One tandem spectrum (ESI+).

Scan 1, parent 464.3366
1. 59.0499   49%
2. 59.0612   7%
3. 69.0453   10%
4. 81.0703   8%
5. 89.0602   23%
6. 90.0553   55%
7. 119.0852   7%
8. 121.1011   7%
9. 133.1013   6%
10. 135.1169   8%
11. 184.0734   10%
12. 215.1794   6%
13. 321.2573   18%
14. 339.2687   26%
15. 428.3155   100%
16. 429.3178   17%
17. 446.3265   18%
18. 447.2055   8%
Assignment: C27H46NO5+; most likely C27H45NO5 as [M+H]+. No structure assigned. Likely class: Steroids and steroid derivatives. (p = 0.92). Observed at 2.5 min.
Peaks: 59.0499 C3H7O+; 81.0703 C6H9+; 90.0553 C3H8NO2+; 119.0852 C9H11+; 121.1011 C9H13+; 133.1013 C10H13+; 135.1169 C10H15+; 215.1794 C16H23+; 339.2687 C24H35O+; 428.3155 C27H42NO3+ loss of 2 H2O; 446.3265 C27H44NO4+ loss of H2O

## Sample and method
Source: Homo sapiens
Instrument: Q-Exactive MS
Study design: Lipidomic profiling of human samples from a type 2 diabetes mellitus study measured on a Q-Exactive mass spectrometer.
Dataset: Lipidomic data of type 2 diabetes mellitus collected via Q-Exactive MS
Tags: metabolomics
Accession: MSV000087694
